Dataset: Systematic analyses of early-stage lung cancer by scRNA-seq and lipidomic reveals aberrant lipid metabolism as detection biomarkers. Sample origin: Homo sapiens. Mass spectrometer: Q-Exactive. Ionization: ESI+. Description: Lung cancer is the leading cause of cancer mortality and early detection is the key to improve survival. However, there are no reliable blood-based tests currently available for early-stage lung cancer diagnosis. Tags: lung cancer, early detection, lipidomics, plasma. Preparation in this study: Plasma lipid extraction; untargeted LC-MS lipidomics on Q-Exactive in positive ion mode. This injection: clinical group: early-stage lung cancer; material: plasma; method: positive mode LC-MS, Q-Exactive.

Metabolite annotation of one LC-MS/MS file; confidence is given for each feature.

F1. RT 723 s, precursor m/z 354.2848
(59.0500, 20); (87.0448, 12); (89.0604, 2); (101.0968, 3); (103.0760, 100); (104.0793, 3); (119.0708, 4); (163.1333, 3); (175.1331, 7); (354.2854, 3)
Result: Ion C17H40NO6+, likely [M+NH4]+ of C17H36O6; structure open. Class: Organooxygen compounds. (p = 0.95).
Peak assignments: 354.2854 precursor; 175.1331 C9H19O3+; 103.0760 C5H11O2+; 87.0448 C4H7O2+; 59.0500 C3H7O+
Candidates for C17H36O6 [M+NH4]+, with the chance of each: CCCCOCCOCCOCOCCOCCOCCCC (42%); something else (58%)

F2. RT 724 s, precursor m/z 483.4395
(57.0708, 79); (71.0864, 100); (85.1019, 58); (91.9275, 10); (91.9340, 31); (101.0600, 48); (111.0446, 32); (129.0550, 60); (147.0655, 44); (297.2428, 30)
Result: Ion C30H59O4+, likely [M+H]+ of C30H58O4; structure open. Class: Fatty Acyls. (p = 0.97).
Peak assignments: 297.2428 C18H33O3+; 147.0655 C6H11O4+; 129.0550 C6H9O3+; 111.0446 C6H7O2+; 101.0600 C5H9O2+; 85.1019 C6H13+; 71.0864 C5H11+; 57.0708 C4H9+
Candidates for C30H58O4 [M+H]+, with the chance of each: bis(10-methylundecyl) hexanedioate, CC(C)CCCCCCCCCOC(=O)CCCCC(=O)OCCCCCCCCCC(C)C (24%); didodecyl hexanedioate, CCCCCCCCCCCCOC(=O)CCCCC(=O)OCCCCCCCCCCCC (9%); bis(2-ethyldecyl) hexanedioate, CCCCCCCCC(CC)COC(=O)CCCCC(=O)OCC(CC)CCCCCCCC (5%); bis(2-butyloctyl) hexanedioate, CCCCCCC(CCCC)COC(=O)CCCCC(=O)OCC(CCCC)CCCCCC (4%); something else (58%)

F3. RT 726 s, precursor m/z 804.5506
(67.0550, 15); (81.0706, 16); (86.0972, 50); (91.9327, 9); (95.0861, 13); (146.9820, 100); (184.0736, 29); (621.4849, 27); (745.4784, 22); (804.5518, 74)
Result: Ion formula C44H80NNaO8P+; adduct and structure open. Class: Glycerophospholipids. (p = 1.00).
Peak assignments: 804.5518 precursor; 745.4784 C41H71NaO8P+ loss of C3H9N; 146.9820 C2H5NaO4P+; 95.0861 C7H11+; 86.0972 C5H12N+; 81.0706 C6H9+; 67.0550 C5H7+

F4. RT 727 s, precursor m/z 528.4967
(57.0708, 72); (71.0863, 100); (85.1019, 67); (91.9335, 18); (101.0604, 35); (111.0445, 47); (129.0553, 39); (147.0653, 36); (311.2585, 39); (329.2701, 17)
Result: Ion C32H66NO4+, likely [M+NH4]+ of C32H62O4; structure open. Class: Fatty Acyls. (p = 0.99).
Peak assignments: 329.2701 C19H37O4+; 147.0653 C6H11O4+; 129.0553 C6H9O3+; 111.0445 C6H7O2+; 101.0604 C5H9O2+; 85.1019 C6H13+; 71.0863 C5H11+; 57.0708 C4H9+
Candidates for C32H62O4 [M+NH4]+, with the chance of each: bis(11-methyldodecyl) hexanedioate, CC(C)CCCCCCCCCCOC(=O)CCCCC(=O)OCCCCCCCCCCC(C)C (23%); ditridecyl hexanedioate, CCCCCCCCCCCCCOC(=O)CCCCC(=O)OCCCCCCCCCCCCC (6%); bis(3-butylnonyl) hexanedioate, CCCCCCC(CCCC)CCOC(=O)CCCCC(=O)OCCC(CCCC)CCCCCC (5%); something else (66%)

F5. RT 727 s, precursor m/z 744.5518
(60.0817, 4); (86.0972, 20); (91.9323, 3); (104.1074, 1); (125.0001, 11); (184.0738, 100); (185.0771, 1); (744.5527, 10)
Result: Ion formula C41H79NO8P+; adduct and structure open. Class: Glycerophospholipids. (p = 0.99).
Peak assignments: 744.5527 precursor; 184.0738 C5H15NO4P+; 125.0001 C2H6O4P+; 86.0972 C5H12N+

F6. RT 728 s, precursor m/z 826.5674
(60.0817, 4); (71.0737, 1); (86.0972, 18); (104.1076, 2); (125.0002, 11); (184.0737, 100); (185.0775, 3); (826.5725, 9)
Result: No annotation.

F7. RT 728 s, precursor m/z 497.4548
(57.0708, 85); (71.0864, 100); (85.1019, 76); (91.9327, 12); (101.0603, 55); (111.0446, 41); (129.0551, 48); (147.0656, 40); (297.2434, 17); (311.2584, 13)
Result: Ion formula C31H61O4+; adduct and structure open. (p = 0.99).
Peak assignments: 311.2584 C19H35O3+; 297.2434 C18H33O3+; 147.0656 C6H11O4+; 129.0551 C6H9O3+; 111.0446 C6H7O2+; 101.0603 C5H9O2+; 85.1019 C6H13+; 71.0864 C5H11+; 57.0708 C4H9+

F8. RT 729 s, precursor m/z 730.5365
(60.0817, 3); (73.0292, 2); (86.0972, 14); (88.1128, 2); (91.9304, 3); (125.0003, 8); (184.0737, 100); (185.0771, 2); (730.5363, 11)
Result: Lipid: PC 32:2 (C40H76NO8P, [M+H]+).
Peak assignments: 730.5363 precursor; 184.0737 C5H15NO4P+; 125.0003 C2H6O4P+; 86.0972 C5H12N+

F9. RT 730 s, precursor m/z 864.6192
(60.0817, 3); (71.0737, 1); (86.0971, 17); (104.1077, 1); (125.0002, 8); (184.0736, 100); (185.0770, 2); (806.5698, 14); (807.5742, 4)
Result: Unknown.

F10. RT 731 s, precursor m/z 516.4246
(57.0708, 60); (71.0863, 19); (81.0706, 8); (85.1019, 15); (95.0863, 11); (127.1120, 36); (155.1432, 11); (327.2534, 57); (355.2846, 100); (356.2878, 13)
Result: Ion C29H58NO6+, likely [M+NH4]+ of C29H54O6; structure open. Class: Glycerolipids. (p = 0.97).
Peak assignments: 355.2846 C21H39O4+; 327.2534 C19H35O4+; 155.1432 C10H19O+; 127.1120 C8H15O+; 95.0863 C7H11+; 85.1019 C6H13+; 81.0706 C6H9+; 71.0863 C5H11+; 57.0708 C4H9+

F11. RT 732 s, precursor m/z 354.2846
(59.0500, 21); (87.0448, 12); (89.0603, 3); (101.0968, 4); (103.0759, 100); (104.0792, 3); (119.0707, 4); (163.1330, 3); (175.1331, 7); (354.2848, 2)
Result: Ion C17H40NO6+, likely [M+NH4]+ of C17H36O6; structure open. Class: Organooxygen compounds. (p = 0.95).
Peak assignments: 354.2848 precursor; 175.1331 C9H19O3+; 103.0759 C5H11O2+; 87.0448 C4H7O2+; 59.0500 C3H7O+
Candidates for C17H36O6 [M+NH4]+, with the chance of each: CCCCOCCOCCOCOCCOCCOCCCC (42%); something else (58%)

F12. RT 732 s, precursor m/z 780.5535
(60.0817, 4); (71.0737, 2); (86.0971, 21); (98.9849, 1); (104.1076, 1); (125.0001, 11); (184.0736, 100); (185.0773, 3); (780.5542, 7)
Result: [M+H]+ of PC 36:5, C44H78NO8P (rule-based lipid annotation).
Peak assignments: 780.5542 precursor; 184.0736 C5H15NO4P+; 125.0001 C2H6O4P+; 86.0971 C5H12N+

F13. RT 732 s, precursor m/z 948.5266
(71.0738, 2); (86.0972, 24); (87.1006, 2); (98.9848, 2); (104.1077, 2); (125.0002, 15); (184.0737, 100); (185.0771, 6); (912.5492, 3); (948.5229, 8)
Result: Not annotated.

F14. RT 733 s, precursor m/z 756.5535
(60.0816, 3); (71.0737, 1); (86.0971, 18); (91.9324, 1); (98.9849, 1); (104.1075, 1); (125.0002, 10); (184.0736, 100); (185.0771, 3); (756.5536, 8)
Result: Level 3: PC 34:3 | C42H78NO8P | [M+H]+. Sum composition; the individual chains are not resolved.
Peak assignments: 756.5536 precursor; 184.0736 C5H15NO4P+; 125.0002 C2H6O4P+; 86.0971 C5H12N+

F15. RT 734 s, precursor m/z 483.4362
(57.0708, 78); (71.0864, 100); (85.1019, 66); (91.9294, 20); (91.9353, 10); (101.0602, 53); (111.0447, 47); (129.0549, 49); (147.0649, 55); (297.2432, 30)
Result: Ion C30H59O4+, likely [M+H]+ of C30H58O4; structure open. Class: Fatty Acyls. (p = 0.98).
Peak assignments: 297.2432 C18H33O3+; 147.0649 C6H11O4+; 129.0549 C6H9O3+; 111.0447 C6H7O2+; 101.0602 C5H9O2+; 85.1019 C6H13+; 71.0864 C5H11+; 57.0708 C4H9+
Candidates for C30H58O4 [M+H]+, with the chance of each: bis(10-methylundecyl) hexanedioate, CC(C)CCCCCCCCCOC(=O)CCCCC(=O)OCCCCCCCCCC(C)C (24%); didodecyl hexanedioate, CCCCCCCCCCCCOC(=O)CCCCC(=O)OCCCCCCCCCCCC (9%); bis(2-ethyldecyl) hexanedioate, CCCCCCCCC(CC)COC(=O)CCCCC(=O)OCC(CC)CCCCCCCC (5%); bis(2-butyloctyl) hexanedioate, CCCCCCC(CCCC)COC(=O)CCCCC(=O)OCC(CCCC)CCCCCC (4%); something else (58%)

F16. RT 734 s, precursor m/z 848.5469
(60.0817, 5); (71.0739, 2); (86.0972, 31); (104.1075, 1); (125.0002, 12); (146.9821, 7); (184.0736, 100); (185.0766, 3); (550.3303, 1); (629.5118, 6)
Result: Unknown.

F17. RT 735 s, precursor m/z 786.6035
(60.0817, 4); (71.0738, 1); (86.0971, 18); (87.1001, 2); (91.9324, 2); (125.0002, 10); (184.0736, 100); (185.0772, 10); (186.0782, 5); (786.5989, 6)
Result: Fragments are those of a phosphatidylcholine. Mass fits PC 36:2, C44H84NO8P, as [M+H]+.
Peak assignments: 786.5989 precursor; 184.0736 C5H15NO4P+; 125.0002 C2H6O4P+; 86.0971 C5H12N+

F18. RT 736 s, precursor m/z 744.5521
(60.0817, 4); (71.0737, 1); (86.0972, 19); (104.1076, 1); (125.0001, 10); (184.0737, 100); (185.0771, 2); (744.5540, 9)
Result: Ion formula C41H79NO8P+; adduct and structure open. Class: Glycerophospholipids. (p = 0.99).
Peak assignments: 744.5540 precursor; 184.0737 C5H15NO4P+; 125.0001 C2H6O4P+; 86.0972 C5H12N+

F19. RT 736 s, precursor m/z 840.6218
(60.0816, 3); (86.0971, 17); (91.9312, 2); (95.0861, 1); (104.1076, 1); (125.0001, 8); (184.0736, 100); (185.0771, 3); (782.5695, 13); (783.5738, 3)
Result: Unassigned.

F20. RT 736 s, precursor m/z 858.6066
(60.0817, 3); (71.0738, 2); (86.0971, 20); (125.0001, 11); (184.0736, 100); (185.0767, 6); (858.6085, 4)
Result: Ion C50H85NO8P+, likely [M+H]+ of C50H84NO8P; structure open. Class: Glycerophospholipids. (p = 0.99).
Peak assignments: 858.6085 precursor; 184.0736 C5H15NO4P+; 125.0001 C2H6O4P+; 86.0971 C5H12N+

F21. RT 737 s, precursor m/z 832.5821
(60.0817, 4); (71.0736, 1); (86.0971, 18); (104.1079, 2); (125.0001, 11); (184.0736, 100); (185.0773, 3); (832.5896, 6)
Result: Level 3: PC 40:7 | C48H82NO8P | [M+H]+.
Peak assignments: 832.5896 precursor; 184.0736 C5H15NO4P+; 125.0001 C2H6O4P+; 86.0971 C5H12N+

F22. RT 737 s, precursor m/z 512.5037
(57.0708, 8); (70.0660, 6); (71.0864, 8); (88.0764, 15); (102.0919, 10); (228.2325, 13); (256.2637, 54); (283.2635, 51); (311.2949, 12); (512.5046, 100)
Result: Ion formula C32H66NO3+; adduct and structure open. (p = 0.99).
Peak assignments: 512.5046 precursor; 311.2949 C20H39O2+; 283.2635 C18H35O2+; 256.2637 C16H34NO+; 228.2325 C14H30NO+; 102.0919 C5H12NO+; 88.0764 C4H10NO+; 71.0864 C5H11+; 70.0660 C4H8N+; 57.0708 C4H9+

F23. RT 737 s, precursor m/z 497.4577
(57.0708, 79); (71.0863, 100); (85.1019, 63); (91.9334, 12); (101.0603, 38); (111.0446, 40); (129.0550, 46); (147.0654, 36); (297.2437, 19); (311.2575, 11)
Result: Ion formula C31H61O4+; adduct and structure open. Class: Fatty Acyls. (p = 0.99).
Peak assignments: 311.2575 C19H35O3+; 297.2437 C18H33O3+; 147.0654 C6H11O4+; 129.0550 C6H9O3+; 111.0446 C6H7O2+; 101.0603 C5H9O2+; 85.1019 C6H13+; 71.0863 C5H11+; 57.0708 C4H9+

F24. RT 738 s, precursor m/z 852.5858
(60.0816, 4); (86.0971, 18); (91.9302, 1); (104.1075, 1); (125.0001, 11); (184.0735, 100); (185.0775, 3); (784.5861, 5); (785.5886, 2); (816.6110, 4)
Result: No confident match or formula.

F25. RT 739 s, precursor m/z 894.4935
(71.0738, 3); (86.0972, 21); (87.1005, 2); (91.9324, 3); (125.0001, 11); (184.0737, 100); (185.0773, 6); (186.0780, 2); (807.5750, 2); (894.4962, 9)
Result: No annotation.

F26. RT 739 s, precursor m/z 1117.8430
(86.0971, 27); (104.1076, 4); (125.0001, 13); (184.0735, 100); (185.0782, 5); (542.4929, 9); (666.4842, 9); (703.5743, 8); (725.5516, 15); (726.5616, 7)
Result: Unknown.

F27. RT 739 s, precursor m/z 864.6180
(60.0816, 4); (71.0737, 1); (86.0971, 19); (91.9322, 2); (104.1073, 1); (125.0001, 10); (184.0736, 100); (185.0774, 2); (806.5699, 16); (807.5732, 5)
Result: Unassigned.

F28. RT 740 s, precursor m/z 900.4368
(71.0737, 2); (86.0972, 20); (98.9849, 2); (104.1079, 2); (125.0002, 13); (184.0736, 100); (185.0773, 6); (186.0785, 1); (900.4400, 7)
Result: No annotation.

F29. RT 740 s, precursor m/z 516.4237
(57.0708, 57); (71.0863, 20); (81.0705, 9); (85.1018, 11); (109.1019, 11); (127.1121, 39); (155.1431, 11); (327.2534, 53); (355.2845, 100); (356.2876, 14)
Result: Ion C29H58NO6+, likely [M+NH4]+ of C29H54O6; structure open. Class: Glycerolipids. (p = 0.97).
Peak assignments: 355.2845 C21H39O4+; 327.2534 C19H35O4+; 155.1431 C10H19O+; 127.1121 C8H15O+; 109.1019 C8H13+; 85.1018 C6H13+; 81.0705 C6H9+; 71.0863 C5H11+; 57.0708 C4H9+

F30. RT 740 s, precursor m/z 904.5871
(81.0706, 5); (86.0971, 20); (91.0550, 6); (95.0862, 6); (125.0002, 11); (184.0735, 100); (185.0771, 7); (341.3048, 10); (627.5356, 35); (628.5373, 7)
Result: Best ion formula, uncertain: C47H87NO13P+. (p = 0.72).
Peak assignments: 627.5356 C41H71O4+; 341.3048 C21H41O3+; 184.0735 C5H15NO4P+; 125.0002 C2H6O4P+; 95.0862 C7H11+; 91.0550 C7H7+; 86.0971 C5H12N+; 81.0706 C6H9+
